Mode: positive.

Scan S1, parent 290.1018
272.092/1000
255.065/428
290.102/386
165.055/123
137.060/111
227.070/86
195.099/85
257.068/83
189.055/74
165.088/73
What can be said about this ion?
Fragment formulas: 272.092 C15H14NO4+, 255.065 C15H11O4+. The ion is C15H16NO5+. Estimated probability 1.00. RT 3.2 min.

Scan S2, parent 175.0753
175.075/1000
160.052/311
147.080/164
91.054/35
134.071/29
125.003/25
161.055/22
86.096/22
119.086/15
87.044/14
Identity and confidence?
Peaks explained: 147.080 C10H11O+, 91.054 C7H7+. The ion is C11H11O2+. Estimated probability 1.00. RT 3.2 min.
Candidates for C11H10O2 [M+H]+, with the chance of each: 4-Methoxy-1-naphthol, COc1ccc(O)c2ccccc12 0.37 | 8-Methoxynaphthalene-1-ol, COc1cccc2cccc(O)c12 0.06 | 5-methoxynaphthalen-1-ol, COc1cccc2c(O)cccc12 0.06 | none of these 0.51

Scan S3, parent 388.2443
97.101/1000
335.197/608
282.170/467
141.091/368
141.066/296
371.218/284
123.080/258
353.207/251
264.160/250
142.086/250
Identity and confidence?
C18H34N3O6+; most likely C18H30N2O6 as [M+NH4]+. No structure assigned. Estimated probability 0.80. RT 3.2 min.

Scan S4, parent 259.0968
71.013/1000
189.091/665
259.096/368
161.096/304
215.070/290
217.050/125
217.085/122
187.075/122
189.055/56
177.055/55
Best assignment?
The ion is C15H15O4+. Estimated probability 0.99. RT 3.2 min.

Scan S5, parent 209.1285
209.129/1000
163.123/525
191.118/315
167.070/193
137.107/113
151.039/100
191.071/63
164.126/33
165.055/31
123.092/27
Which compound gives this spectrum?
Assigned ions: 191.118 C11H15N2O+, 163.123 C10H15N2+, 137.107 C8H13N2+. The ion is C11H17N2O2+. Estimated probability 0.98. RT 3.2 min.

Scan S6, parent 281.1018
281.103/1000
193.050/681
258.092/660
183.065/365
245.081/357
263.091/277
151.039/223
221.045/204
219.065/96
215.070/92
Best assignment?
Peaks explained: 263.091 C14H15O5+, 245.081 C14H13O4+, 221.045 C11H9O5+, 193.050 C10H9O4+, 183.065 C9H11O4+, 151.039 C8H7O3+. C14H17O6+; most likely C14H16O6 as [M+H]+. No structure assigned. Estimated probability 0.93. RT 3.2 min.

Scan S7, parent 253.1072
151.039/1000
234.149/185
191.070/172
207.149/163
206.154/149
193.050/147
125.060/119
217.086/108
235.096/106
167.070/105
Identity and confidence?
Peaks explained: 193.050 C10H9O4+, 191.070 C11H11O3+, 151.039 C8H7O3+, 125.060 C7H9O2+. C13H17O5+; most likely C13H16O5 as [M+H]+. No structure assigned. Class: Organooxygen compounds. Estimated probability 0.95. RT 3.2 min.

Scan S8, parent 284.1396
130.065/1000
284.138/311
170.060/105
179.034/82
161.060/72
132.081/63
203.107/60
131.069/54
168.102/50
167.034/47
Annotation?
Tentative: cyclo(L-Trp-L-Pro) (C16H17N3O2, [M+H]+), O=C1NC(Cc2c[nH]c3ccccc23)C(=O)N2CCCC12, or a close isomer. Compound class: Organic acids and derivatives / Carboxylic acids and derivatives. RT 3.3 min.

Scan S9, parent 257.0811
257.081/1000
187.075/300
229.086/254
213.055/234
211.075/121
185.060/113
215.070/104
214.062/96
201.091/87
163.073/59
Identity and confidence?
Fragments: 229.086 C14H13O3+, 215.070 C13H11O3+, 213.055 C13H9O3+, 211.075 C14H11O2+, 187.075 C12H11O2+, 185.060 C12H9O2+. The ion is C15H13O4+. Estimated probability 1.00. RT 3.3 min.

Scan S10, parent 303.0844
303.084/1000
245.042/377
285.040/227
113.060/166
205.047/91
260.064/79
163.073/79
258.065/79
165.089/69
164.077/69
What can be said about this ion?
C14H16NaO6+; most likely C14H16O6 as [M+Na]+. No structure assigned. Estimated probability 0.98. RT 3.3 min.

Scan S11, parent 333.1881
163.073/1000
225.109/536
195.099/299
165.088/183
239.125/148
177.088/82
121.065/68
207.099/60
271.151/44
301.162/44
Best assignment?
C12H25N6O5+; most likely C12H24N6O5 as [M+H]+. No structure assigned. Estimated probability 0.98. RT 3.3 min.
Candidates for C12H24N6O5 [M+H]+, with the chance of each: COCN(COC)c1nc(NCO)nc(N(COC)COC)n1 0.47 | COCNc1nc(N(CO)COC)nc(N(COC)COC)n1 0.30 | none of these 0.23

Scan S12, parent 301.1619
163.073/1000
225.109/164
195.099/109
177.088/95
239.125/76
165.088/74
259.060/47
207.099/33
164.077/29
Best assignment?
C11H21N6O4+; most likely C11H20N6O4 as [M+H]+. No structure assigned. Estimated probability 0.94. RT 3.3 min.
Candidates, with the chance of each: COCNc1nc(N(CO)COC)nc(N(CO)COC)n1 as [M+H-H2O]+ 0.18 | COCNc1nc(NC(C)=O)nc(N(COC)COC)n1 as [M+H]+ 0.07 | COCN(CO)c1nc(NCO)nc(N(COC)COC)n1 as [M+H-H2O]+ 0.06 | COCNc1nc(N(C)COC)nc(N(C=O)COC)n1 as [M+H]+ 0.04 | none of these 0.65

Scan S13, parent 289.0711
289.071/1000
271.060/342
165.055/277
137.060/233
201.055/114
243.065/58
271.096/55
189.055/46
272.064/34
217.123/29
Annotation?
C15H13O6+; most likely C15H12O6 as [M+H]+. No structure assigned. Estimated probability 0.94. RT 3.4 min.

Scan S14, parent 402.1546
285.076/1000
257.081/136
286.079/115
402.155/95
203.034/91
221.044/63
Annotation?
Fragment formulas: 285.076 C16H13O5+, 257.081 C15H13O4+. Tentative composition C21H24NO7+. Estimated probability 0.71. RT 3.5 min.

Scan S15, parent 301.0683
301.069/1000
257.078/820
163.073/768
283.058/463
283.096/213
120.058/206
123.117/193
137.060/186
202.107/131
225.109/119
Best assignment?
Peaks explained: 283.058 C14H12NaO5+, 257.078 C13H14NaO4+, 137.060 C8H9O2+. C14H14NaO6+; most likely C14H14O6 as [M+Na]+. No structure assigned. Estimated probability 0.96. RT 3.5 min.

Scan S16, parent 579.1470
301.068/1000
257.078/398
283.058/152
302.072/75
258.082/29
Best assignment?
The ion is C28H28NaO12+. Estimated probability 0.97. RT 3.5 min.

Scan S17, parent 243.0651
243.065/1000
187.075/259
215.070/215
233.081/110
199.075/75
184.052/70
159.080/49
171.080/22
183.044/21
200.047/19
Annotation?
Fragment formulas: 215.070 C13H11O3+, 199.075 C13H11O2+, 187.075 C12H11O2+, 159.080 C11H11O+. The ion is C14H11O4+. Estimated probability 1.00. RT 3.5 min.

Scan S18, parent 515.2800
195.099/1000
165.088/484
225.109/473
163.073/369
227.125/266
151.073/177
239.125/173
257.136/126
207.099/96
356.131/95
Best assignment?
No annotation. RT 3.5 min.

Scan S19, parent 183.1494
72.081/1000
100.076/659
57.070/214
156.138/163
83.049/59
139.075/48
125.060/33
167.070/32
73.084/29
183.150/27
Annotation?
The ion is C10H19N2O+. Estimated probability 1.00. RT 3.5 min.

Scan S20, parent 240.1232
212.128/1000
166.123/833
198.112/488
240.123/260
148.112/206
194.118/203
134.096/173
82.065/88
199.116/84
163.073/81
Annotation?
The ion is C12H18NO4+. Estimated probability 0.99. RT 3.5 min.

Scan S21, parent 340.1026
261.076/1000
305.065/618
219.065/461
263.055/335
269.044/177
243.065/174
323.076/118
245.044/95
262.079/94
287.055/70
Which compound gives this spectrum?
The ion is C15H18NO8+. Estimated probability 1.00. RT 3.5 min.

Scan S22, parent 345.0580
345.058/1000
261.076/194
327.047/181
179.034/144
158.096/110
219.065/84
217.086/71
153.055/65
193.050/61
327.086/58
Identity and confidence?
Tentative composition C15H14NaO8+. Estimated probability 0.63. RT 3.5 min.

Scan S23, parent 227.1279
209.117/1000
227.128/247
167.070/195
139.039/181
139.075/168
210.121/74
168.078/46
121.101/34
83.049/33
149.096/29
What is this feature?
The ion is C12H19O4+. Class: Pyrans. Estimated probability 1.00. Possibly an in-source product of S18. RT 3.6 min.

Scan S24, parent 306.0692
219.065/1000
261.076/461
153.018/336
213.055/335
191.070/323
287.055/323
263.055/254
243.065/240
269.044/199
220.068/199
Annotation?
No annotation. RT 3.6 min.

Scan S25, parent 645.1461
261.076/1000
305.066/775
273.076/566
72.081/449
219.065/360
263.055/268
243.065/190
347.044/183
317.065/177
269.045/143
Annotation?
The ion is C30H29O16+. Estimated probability 0.94. RT 3.6 min.

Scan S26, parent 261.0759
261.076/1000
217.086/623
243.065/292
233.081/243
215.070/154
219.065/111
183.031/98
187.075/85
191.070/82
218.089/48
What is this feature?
The ion is C14H13O5+. Estimated probability 1.00. RT 3.6 min.

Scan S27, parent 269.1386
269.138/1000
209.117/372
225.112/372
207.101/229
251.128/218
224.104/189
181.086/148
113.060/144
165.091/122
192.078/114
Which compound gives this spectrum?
The ion is C14H21O5+. Estimated probability 1.00. RT 3.6 min.

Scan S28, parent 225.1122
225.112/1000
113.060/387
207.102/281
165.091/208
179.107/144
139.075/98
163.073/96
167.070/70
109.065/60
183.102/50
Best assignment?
The ion is C12H17O4+. Estimated probability 1.00. RT 3.6 min.

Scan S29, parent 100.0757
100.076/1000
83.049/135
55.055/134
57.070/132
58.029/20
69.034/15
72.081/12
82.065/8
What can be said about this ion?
The ion is C5H10NO+. Estimated probability 1.00. RT 3.6 min.

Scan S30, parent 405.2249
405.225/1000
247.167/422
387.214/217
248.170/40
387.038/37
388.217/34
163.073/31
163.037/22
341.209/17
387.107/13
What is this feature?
Peaks explained: 387.214 C21H32NaO5+, 341.209 C20H30NaO3+, 247.167 C14H24NaO2+, 163.073 C8H12NaO2+, 163.037 C7H8NaO3+. C21H34NaO6+; most likely C21H34O6 as [M+Na]+. No structure assigned. Class: Prenol lipids. Estimated probability 0.91. RT 3.6 min.

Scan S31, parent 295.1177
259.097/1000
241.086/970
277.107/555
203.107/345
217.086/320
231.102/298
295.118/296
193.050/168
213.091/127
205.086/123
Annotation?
C15H19O6+; most likely C15H18O6 as [M+H]+. No structure assigned. Estimated probability 1.00. RT 3.7 min.
Candidates for C15H18O6 [M+H]+, with the chance of each: COc1cc(O)c2c(c1)C1CC(O)C(O)CC1(C)OC2=O 0.29 | Scytalol A, COc1cc(O)c2c(c1)C(O)C1CC(C)(O)OCC1C2=O 0.03 | none of these 0.68

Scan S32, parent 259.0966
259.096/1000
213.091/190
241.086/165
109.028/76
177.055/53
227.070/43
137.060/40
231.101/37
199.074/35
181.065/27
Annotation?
The ion is C15H15O4+. Estimated probability 1.00. RT 3.7 min.

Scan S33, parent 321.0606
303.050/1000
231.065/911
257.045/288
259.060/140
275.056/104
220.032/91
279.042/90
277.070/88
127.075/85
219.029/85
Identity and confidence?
Fragments: 303.050 C15H11O7+, 259.060 C14H11O5+, 257.045 C14H9O5+, 231.065 C13H11O4+. C15H13O8+; most likely C15H12O8 as [M+H]+. No structure assigned. Class: Benzene and substituted derivatives. Estimated probability 0.95. RT 3.7 min.
Candidates for C15H12O8 [M+H]+, with the chance of each: alternarian acid, COc1cc(O)c(C(=O)O)c(-c2c(C)cc(C(=O)O)oc2=O)c1 0.30 | Alternatain B, COc1cc(O)c(C(=O)O)c(-c2cc(=O)oc(C(=O)O)c2C)c1 0.07 | COc1cc(O)c(C(=O)O)c(-c2c(C)cc(=O)oc2C(=O)O)c1 0.04 | COc1cc(O)cc(-c2c(C)cc(C(=O)O)oc2=O)c1C(=O)O 0.04 | COc1cc(O)c2c(=O)oc(C(=O)O)c(C(C)=CC(=O)O)c2c1 0.03 | none of these 0.52

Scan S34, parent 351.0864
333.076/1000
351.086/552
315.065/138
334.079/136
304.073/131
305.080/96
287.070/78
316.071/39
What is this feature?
The ion is C20H15O6+. Estimated probability 1.00. RT 3.7 min.

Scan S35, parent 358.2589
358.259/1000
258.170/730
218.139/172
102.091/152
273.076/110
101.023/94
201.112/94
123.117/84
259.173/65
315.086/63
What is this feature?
Main product ions: 258.170 C13H24NO4+, 218.139 C10H20NO4+, 201.112 C10H17O4+, 123.117 C9H15+, 102.091 C5H12NO+, 101.023 C4H5O3+. C19H36NO5+; most likely C19H35NO5 as [M+H]+. No structure assigned. Estimated probability 0.97. RT 3.7 min.
Candidates for C19H35NO5 [M+H]+, with the chance of each: CCCCOC(=O)CCC(=O)OCCN1C(C)(C)CC(O)CC1(C)C (in silico) 0.20 | CC(C)COC(=O)CCC(=O)OCCN1C(C)(C)CC(O)CC1(C)C (in silico) 0.03 | none of these 0.77

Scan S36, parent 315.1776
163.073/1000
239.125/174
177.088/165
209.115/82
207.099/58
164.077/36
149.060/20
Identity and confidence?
The ion is C12H23N6O4+. Another ion of the same compound would help confirm this. Estimated probability 0.94. RT 3.7 min.

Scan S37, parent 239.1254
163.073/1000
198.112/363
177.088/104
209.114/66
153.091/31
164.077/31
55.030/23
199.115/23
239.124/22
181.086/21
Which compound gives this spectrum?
Unknown. RT 3.7 min.

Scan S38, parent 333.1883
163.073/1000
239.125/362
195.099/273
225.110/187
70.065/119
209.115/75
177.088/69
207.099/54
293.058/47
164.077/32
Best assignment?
Fragment formulas: 239.125 C9H15N6O2+, 177.088 C7H9N6+, 163.073 C6H7N6+, 70.065 C4H8N+. C12H25N6O5+; most likely C12H24N6O5 as [M+H]+. No structure assigned. Estimated probability 0.94. RT 3.7 min.
Candidates for C12H24N6O5 [M+H]+, with the chance of each: COCN(COC)c1nc(NCO)nc(N(COC)COC)n1 0.47 | COCNc1nc(N(CO)COC)nc(N(COC)COC)n1 0.30 | none of these 0.23

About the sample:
Organism or sample type: Alternaria
Mass spectrometer: Q Exactive
Time: 3 weeks
Extract: ethyl acetate
Method: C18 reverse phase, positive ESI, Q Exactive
Material: fungal culture extract
Project: Chemical and Genetic Fungal Diversity
